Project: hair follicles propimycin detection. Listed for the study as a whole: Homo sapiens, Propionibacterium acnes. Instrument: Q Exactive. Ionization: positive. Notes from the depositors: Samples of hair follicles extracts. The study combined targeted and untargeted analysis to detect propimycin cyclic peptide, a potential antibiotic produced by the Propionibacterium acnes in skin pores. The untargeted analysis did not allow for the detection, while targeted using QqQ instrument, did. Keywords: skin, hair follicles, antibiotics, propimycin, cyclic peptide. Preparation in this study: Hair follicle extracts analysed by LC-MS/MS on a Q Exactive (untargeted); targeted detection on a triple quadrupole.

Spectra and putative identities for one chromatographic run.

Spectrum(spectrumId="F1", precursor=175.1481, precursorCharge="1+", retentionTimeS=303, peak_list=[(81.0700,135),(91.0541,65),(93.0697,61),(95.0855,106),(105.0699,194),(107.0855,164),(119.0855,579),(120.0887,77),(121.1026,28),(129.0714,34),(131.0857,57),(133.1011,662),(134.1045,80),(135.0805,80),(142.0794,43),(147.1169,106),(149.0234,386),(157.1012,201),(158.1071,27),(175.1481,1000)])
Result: Ion formula C13H19+; adduct and structure open. This ion alone may not settle the call. Confidence 0.98.
Assigned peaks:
- 175.1481 C13H19+ precursor
- 147.1169 C11H15+ (C2H4 lost)
- 133.1011 C10H13+ (C3H6 lost)
- 131.0857 C10H11+ (C3H8 lost)
- 119.0855 C9H11+ (C4H8 lost)
- 107.0855 C8H11+ (C5H8 lost)
- 105.0699 C8H9+ (C5H10 lost)
- 95.0855 C7H11+ (C6H8 lost)
- 93.0697 C7H9+ (C6H10 lost)
- 91.0541 C7H7+ (C6H12 lost)
- 81.0700 C6H9+ (C7H10 lost)

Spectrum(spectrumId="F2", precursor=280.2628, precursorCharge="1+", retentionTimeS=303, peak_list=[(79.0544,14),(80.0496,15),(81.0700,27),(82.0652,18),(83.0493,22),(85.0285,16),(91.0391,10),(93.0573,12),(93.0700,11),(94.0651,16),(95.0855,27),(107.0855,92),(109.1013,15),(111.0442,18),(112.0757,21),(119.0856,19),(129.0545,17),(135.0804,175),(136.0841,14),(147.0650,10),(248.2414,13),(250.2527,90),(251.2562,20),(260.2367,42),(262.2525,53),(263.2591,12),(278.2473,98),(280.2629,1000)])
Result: Ion formula C18H34NO+; adduct and structure open. Confidence 0.98.
Assigned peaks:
- 280.2629 C18H34NO+ precursor
- 262.2525 C18H32N+ (H2O lost)
- 250.2527 C17H32N+ (CH2O lost)
- 135.0804 C9H11O+
- 119.0856 C9H11+
- 112.0757 C6H10NO+
- 109.1013 C8H13+
- 107.0855 C8H11+
- 95.0855 C7H11+
- 94.0651 C6H8N+
- 93.0700 C7H9+
- 83.0493 C5H7O+
- 82.0652 C5H8N+
- 81.0700 C6H9+
- 80.0496 C5H6N+
- 79.0544 C6H7+

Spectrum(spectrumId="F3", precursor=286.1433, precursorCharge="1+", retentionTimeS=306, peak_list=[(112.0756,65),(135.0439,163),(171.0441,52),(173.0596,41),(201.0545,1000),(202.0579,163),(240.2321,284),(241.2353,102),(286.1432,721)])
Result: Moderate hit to Piperine, O=C(C=CC=Cc1ccc2c(c1)OCO2)N1CCCCC1; C17H19NO3 as [M+H]+. The formula is firmer than the structure. Belongs to Alkaloids and derivatives.
Assigned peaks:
- 286.1432 C17H20NO3+ precursor
- 201.0545 C12H9O3+ (C5H11N lost)
- 173.0596 C11H9O2+
- 171.0441 C11H7O2+
- 135.0439 C8H7O2+
- 112.0756 C6H10NO+

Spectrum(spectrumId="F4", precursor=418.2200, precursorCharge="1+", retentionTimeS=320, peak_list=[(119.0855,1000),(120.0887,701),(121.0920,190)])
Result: Unknown.

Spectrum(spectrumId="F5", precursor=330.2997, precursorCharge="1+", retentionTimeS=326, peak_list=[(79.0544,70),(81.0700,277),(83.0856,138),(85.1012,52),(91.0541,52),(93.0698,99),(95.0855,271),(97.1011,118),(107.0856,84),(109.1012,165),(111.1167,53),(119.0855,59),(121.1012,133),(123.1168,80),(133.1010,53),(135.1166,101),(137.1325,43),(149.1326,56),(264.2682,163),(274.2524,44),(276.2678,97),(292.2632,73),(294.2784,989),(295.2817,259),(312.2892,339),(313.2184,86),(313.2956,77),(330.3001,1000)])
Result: Ion formula C19H40NO3+; adduct and structure open. Confidence 0.96.
Assigned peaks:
- 330.3001 C19H40NO3+ precursor
- 312.2892 C19H38NO2+ (H2O lost)
- 294.2784 C19H36NO+ (2 H2O lost)
- 276.2678 C19H34N+ (3 H2O lost)
- 264.2682 C18H34N+ (CH6O3 lost)
- 149.1326 C11H17+
- 137.1325 C10H17+
- 133.1010 C10H13+
- 119.0855 C9H11+
- 111.1167 C8H15+
- 109.1012 C8H13+
- 107.0856 C8H11+
- 97.1011 C7H13+
- 95.0855 C7H11+
- 93.0698 C7H9+
- 91.0541 C7H7+
- 85.1012 C6H13+
- 83.0856 C6H11+
- 81.0700 C6H9+
- 79.0544 C6H7+

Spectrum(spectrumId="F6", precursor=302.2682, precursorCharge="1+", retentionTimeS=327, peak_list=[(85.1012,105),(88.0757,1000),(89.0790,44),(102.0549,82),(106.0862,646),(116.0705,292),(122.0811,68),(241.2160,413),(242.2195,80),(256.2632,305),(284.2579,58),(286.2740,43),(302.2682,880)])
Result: C17H36NO3+; most likely C17H35NO3 as [M+H]+. No structure assigned. Likely class: Fatty Acyls. Confidence 0.95.
Assigned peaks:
- 302.2682 C17H36NO3+ precursor
- 284.2579 C17H34NO2+ (H2O lost)
- 256.2632 C16H34NO+ (CH2O2 lost)
- 241.2160 C15H29O2+ (C2H7NO lost)
- 122.0811 C4H12NO3+
- 116.0705 C5H10NO2+
- 106.0862 C4H12NO2+
- 102.0549 C4H8NO2+
- 88.0757 C4H10NO+
- 85.1012 C6H13+
Structure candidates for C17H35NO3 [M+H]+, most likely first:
- N,N-bis(2-hydroxyethyl)tridecanamide, CCCCCCCCCCCCC(=O)N(CCO)CCO (48%)
- 2-(2-hydroxyethylamino)ethyl tridecanoate, CCCCCCCCCCCCC(=O)OCCNCCO (6%)
- not listed (46%)

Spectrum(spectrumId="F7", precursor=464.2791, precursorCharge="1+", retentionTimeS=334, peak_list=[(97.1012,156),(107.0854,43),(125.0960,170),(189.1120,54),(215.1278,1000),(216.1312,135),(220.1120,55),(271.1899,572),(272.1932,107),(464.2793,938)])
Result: Unknown.

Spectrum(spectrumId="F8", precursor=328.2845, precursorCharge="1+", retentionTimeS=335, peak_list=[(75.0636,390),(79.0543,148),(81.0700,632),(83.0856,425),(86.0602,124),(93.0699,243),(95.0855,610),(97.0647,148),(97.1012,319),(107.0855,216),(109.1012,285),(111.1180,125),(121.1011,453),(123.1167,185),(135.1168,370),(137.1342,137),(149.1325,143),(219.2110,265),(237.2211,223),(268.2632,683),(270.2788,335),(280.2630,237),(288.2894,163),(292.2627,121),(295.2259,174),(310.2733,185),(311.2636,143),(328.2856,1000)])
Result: Best ion formula, uncertain: C19H38NO3+. Confidence 0.84.
Assigned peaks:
- 328.2856 C19H38NO3+ precursor
- 310.2733 C19H36NO2+ (H2O lost)
- 292.2627 C19H34NO+ (2 H2O lost)
- 280.2630 C18H34NO+ (CH4O2 lost)
- 270.2788 C17H36NO+ (C2H2O2 lost)
- 268.2632 C17H34NO+ (C2H4O2 lost)
- 237.2211 C16H29O+ (C3H9NO2 lost)
- 219.2110 C16H27+
- 149.1325 C11H17+
- 109.1012 C8H13+
- 107.0855 C8H11+
- 97.1012 C7H13+
- 97.0647 C6H9O+
- 95.0855 C7H11+
- 93.0699 C7H9+
- 86.0602 C4H8NO+
- 83.0856 C6H11+
- 81.0700 C6H9+
- 79.0543 C6H7+
